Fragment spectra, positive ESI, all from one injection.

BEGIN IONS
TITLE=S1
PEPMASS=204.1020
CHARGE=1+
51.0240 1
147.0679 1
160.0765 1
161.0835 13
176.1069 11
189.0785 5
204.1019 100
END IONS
Ion formula C12H14NO2+; adduct and structure open. (p = 1.00). Elutes at 5.6 min.
Fragment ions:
- 51.0240 = C4H3+
- 160.0765 = C10H10NO+
- 161.0835 = C10H11NO+•
- 176.1069 = C11H14NO+
- 189.0785 = C11H11NO2+•
- 204.1019 = precursor

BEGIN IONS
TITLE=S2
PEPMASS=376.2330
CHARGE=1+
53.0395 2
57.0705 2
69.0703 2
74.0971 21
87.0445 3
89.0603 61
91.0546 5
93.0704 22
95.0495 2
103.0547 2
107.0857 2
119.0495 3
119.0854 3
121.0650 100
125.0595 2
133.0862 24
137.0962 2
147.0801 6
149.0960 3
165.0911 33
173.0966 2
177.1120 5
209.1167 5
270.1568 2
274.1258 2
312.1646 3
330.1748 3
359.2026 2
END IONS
Ion formula C18H34NO7+; adduct and structure open. Class: Phenol ethers. (p = 1.00). Elutes at 5.8 min.
Fragment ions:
- 89.0603 = C4H9O2+
- 91.0546 = C7H7+
- 93.0704 = C7H9+
- 121.0650 = C8H9O+
- 133.0862 = C6H13O3+
- 147.0801 = C10H11O+
- 165.0911 = C10H13O2+
- 177.1120 = C8H17O4+

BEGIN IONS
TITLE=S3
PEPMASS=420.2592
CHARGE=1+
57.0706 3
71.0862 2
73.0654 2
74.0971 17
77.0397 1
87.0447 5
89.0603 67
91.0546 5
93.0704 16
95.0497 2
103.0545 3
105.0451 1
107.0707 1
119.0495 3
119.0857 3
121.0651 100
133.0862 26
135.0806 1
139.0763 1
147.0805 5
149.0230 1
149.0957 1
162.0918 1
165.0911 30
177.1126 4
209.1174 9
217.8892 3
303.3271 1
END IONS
Ion formula C20H38NO8+; adduct and structure open. (p = 0.99). Elutes at 6.0 min.
Fragment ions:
- 87.0447 = C4H7O2+
- 89.0603 = C4H9O2+
- 91.0546 = C7H7+
- 93.0704 = C7H9+
- 121.0651 = C8H9O+
- 133.0862 = C6H13O3+
- 147.0805 = C10H11O+
- 165.0911 = C10H13O2+
- 177.1126 = C8H17O4+
- 209.1174 = C12H17O3+

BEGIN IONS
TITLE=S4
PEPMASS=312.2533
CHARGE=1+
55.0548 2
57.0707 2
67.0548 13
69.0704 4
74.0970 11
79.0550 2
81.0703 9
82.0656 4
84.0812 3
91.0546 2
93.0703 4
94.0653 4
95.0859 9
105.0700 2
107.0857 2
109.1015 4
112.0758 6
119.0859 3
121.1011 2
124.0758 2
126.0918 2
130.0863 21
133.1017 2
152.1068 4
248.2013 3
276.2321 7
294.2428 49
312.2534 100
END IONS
Ion formula C18H34NO3+; adduct and structure open. (p = 0.98). Elutes at 6.0 min.
Fragment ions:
- 55.0548 = C4H7+
- 57.0707 = C4H9+
- 67.0548 = C5H7+
- 69.0704 = C5H9+
- 74.0970 = C4H12N+
- 79.0550 = C6H7+
- 81.0703 = C6H9+
- 82.0656 = C5H8N+
- 84.0812 = C5H10N+
- 91.0546 = C7H7+
- 93.0703 = C7H9+
- 94.0653 = C6H8N+
- 95.0859 = C7H11+
- 105.0700 = C8H9+
- 107.0857 = C8H11+
- 109.1015 = C8H13+
- 112.0758 = C6H10NO+
- 119.0859 = C9H11+
- 121.1011 = C9H13+
- 124.0758 = C7H10NO+
- 126.0918 = C7H12NO+
- 130.0863 = C6H12NO2+
- 133.1017 = C10H13+
- 152.1068 = C9H14NO+
- 248.2013 = C16H26NO+
- 276.2321 = C18H30NO+
- 294.2428 = C18H32NO2+
- 312.2534 = precursor

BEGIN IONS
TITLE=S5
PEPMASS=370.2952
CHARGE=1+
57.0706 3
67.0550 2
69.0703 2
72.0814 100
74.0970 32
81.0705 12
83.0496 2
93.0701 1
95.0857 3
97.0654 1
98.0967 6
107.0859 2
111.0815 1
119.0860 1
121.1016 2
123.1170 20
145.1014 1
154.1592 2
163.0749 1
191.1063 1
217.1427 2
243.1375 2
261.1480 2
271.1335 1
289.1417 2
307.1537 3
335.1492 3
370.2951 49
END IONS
Tentative: Methyl 1,2,2,6,6-pentamethyl-4-piperidinyl sebacate (C21H39NO4, [M+H]+), COC(=O)CCCCCCCCC(=O)OC1CC(C)(C)N(C)C(C)(C)C1, or a close isomer. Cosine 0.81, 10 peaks. Elutes at 6.0 min.
Fragment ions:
- 57.0706 = C4H9+
- 67.0550 = C5H7+
- 69.0703 = C5H9+
- 72.0814 = C4H10N+
- 81.0705 = C6H9+
- 93.0701 = C7H9+
- 95.0857 = C7H11+
- 98.0967 = C6H12N+
- 121.1016 = C9H13+
- 123.1170 = C9H15+
- 154.1592 = C10H20N+
- 370.2951 = precursor

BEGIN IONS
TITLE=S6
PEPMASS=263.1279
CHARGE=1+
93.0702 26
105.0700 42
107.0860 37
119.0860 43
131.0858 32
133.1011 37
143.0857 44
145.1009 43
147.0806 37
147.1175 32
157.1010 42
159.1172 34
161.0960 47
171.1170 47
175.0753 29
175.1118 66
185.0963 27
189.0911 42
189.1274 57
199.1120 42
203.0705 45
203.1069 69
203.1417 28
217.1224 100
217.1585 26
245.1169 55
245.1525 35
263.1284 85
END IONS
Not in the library, but it fragments like Terrecyclic Acid (C=C1C(=O)CC2C3CCC(C(=O)O)C12CC3(C)C) offset by +13.9793 = +O -H2. So [M+H]+ of C15H18O4. The formula is firmer than the structure. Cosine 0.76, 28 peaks. Elutes at 5.7 min.
Fragment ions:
- 93.0702 = C7H9+
- 105.0700 = C8H9+
- 107.0860 = C8H11+
- 119.0860 = C9H11+
- 131.0858 = C10H11+
- 133.1011 = C10H13+
- 143.0857 = C11H11+
- 145.1009 = C11H13+
- 147.0806 = C10H11O+
- 147.1175 = C11H15+
- 157.1010 = C12H13+
- 159.1172 = C12H15+
- 161.0960 = C11H13O+
- 171.1170 = C13H15+
- 175.0753 = C11H11O2+
- 175.1118 = C12H15O+
- 185.0963 = C13H13O+
- 189.0911 = C12H13O2+
- 189.1274 = C13H17O+
- 199.1120 = C14H15O+
- 203.1069 = C13H15O2+
- 217.1224 = C14H17O2+
- 263.1284 = precursor

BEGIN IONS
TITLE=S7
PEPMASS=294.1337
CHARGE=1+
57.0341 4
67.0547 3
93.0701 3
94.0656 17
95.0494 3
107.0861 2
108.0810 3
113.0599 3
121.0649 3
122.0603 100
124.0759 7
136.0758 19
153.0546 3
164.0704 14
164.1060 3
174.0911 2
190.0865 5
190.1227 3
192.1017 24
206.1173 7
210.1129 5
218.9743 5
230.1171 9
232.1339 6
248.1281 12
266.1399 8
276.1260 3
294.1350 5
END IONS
Ion formula C15H20NO5+; adduct and structure open. (p = 1.00). Elutes at 5.9 min.
Fragment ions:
- 94.0656 = C6H8N+
- 122.0603 = C7H8NO+
- 124.0759 = C7H10NO+
- 136.0758 = C8H10NO+
- 164.0704 = C9H10NO2+
- 190.0865 = C11H12NO2+
- 192.1017 = C11H14NO2+
- 206.1173 = C12H16NO2+
- 210.1129 = C11H16NO3+
- 232.1339 = C14H18NO2+
- 248.1281 = C14H18NO3+
- 266.1399 = C14H20NO4+
- 294.1350 = precursor

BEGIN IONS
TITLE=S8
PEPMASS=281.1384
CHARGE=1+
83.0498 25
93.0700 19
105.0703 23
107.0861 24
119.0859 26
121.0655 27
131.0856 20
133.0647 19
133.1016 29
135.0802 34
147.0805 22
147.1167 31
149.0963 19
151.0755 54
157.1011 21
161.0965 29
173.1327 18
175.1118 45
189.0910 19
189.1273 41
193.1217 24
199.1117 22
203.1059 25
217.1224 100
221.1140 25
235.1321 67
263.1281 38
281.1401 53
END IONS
Likely formula C15H20O5 ([M+H]+, ion C15H21O5+). (p = 0.92). Elutes at 5.6 min.
Fragment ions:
- 83.0498 = C5H7O+
- 93.0700 = C7H9+
- 105.0703 = C8H9+
- 107.0861 = C8H11+
- 119.0859 = C9H11+
- 121.0655 = C8H9O+
- 131.0856 = C10H11+
- 133.0647 = C9H9O+
- 133.1016 = C10H13+
- 135.0802 = C9H11O+
- 147.0805 = C10H11O+
- 147.1167 = C11H15+
- 149.0963 = C10H13O+
- 151.0755 = C9H11O2+
- 157.1011 = C12H13+
- 161.0965 = C11H13O+
- 173.1327 = C13H17+
- 175.1118 = C12H15O+
- 189.0910 = C12H13O2+
- 189.1273 = C13H17O+
- 199.1117 = C14H15O+
- 217.1224 = C14H17O2+
- 263.1281 = C15H19O4+
- 281.1401 = precursor

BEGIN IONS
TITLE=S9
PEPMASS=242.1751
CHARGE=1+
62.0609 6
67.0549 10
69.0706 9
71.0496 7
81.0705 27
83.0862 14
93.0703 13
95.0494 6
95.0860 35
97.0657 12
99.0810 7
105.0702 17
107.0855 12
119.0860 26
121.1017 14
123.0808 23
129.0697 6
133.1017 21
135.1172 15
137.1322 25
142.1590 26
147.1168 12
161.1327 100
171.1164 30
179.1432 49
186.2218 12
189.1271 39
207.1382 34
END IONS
Ion formula C13H24NO3+; adduct and structure open. (p = 0.99). Elutes at 5.7 min.
Fragment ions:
- 62.0609 = C2H8NO+
- 67.0549 = C5H7+
- 69.0706 = C5H9+
- 71.0496 = C4H7O+
- 81.0705 = C6H9+
- 83.0862 = C6H11+
- 93.0703 = C7H9+
- 95.0494 = C6H7O+
- 95.0860 = C7H11+
- 97.0657 = C6H9O+
- 99.0810 = C6H11O+
- 105.0702 = C8H9+
- 107.0855 = C8H11+
- 119.0860 = C9H11+
- 121.1017 = C9H13+
- 123.0808 = C8H11O+
- 129.0697 = C10H9+
- 133.1017 = C10H13+
- 135.1172 = C10H15+
- 137.1322 = C10H17+
- 142.1590 = C9H20N+
- 147.1168 = C11H15+
- 161.1327 = C12H17+
- 171.1164 = C13H15+
- 179.1432 = C12H19O+
- 189.1271 = C13H17O+
- 207.1382 = C13H19O2+

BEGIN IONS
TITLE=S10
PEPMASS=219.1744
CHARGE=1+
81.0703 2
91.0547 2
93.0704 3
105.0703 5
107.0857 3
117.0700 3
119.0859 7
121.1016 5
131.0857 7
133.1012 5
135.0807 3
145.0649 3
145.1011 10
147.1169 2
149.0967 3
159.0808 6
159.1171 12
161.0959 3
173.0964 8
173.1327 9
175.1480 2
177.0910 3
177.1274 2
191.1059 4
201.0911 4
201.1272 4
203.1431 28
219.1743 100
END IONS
Ion formula C15H23O+; adduct and structure open. (p = 1.00). Elutes at 5.7 min.
Fragment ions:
- 81.0703 = C6H9+
- 91.0547 = C7H7+
- 93.0704 = C7H9+
- 105.0703 = C8H9+
- 107.0857 = C8H11+
- 117.0700 = C9H9+
- 119.0859 = C9H11+
- 121.1016 = C9H13+
- 131.0857 = C10H11+
- 133.1012 = C10H13+
- 135.0807 = C9H11O+
- 145.1011 = C11H13+
- 147.1169 = C11H15+
- 149.0967 = C10H13O+
- 159.1171 = C12H15+
- 161.0959 = C11H13O+
- 173.1327 = C13H17+
- 175.1480 = C13H19+
- 177.1274 = C12H17O+
- 203.1431 = C14H19O+
- 219.1743 = precursor

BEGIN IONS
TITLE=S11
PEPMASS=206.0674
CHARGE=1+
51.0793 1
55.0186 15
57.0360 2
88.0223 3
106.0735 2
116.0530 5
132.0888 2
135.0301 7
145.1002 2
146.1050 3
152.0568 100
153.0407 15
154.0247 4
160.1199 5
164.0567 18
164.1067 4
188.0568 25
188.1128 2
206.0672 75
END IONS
Likely formula C8H7N5O2 ([M+H]+, ion C8H8N5O2+). Class: Imidazopyrimidines. (p = 0.92). Elutes at 5.9 min.
Structure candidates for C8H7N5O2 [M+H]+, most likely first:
- N-(6-oxo-1,7-dihydropurin-2-yl)prop-2-enamide, C=CC(=O)Nc1nc2nc[nH]c2c(=O)[nH]1 0.10
- 3-[(6-oxo-1,7-dihydropurin-2-yl)amino]prop-2-enal, O=CC=CNc1nc2nc[nH]c2c(=O)[nH]1 0.04
- other 0.86
Fragment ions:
- 55.0186 = C3H3O+
- 135.0301 = C5H3N4O+
- 152.0568 = C5H6N5O+
- 153.0407 = C5H5N4O2+
- 164.0567 = C6H6N5O+
- 188.0568 = C8H6N5O+
- 206.0672 = precursor

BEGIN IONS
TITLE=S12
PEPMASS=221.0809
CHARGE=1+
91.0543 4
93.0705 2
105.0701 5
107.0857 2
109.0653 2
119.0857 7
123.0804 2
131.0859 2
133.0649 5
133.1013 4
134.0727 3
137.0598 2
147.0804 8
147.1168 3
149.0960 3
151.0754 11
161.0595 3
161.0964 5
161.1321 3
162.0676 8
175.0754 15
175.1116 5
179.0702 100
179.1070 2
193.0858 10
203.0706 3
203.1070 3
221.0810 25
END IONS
Ion formula C12H13O4+; adduct and structure open. (p = 1.00). Elutes at 5.7 min.
Fragment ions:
- 105.0701 = C8H9+
- 119.0857 = C9H11+
- 133.0649 = C9H9O+
- 133.1013 = C10H13+
- 147.0804 = C10H11O+
- 151.0754 = C9H11O2+
- 175.0754 = C11H11O2+
- 179.0702 = C10H11O3+
- 193.0858 = C11H13O3+
- 221.0810 = precursor

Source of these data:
Source given for the study: environmental samples
Instrument: Q Exactive HF
Preparation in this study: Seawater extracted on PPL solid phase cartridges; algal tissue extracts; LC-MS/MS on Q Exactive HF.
This injection: water position: Benthos; extract: PPL solid phase extraction; setting: kelp forest site 2; material: seawater dissolved organic matter
Title: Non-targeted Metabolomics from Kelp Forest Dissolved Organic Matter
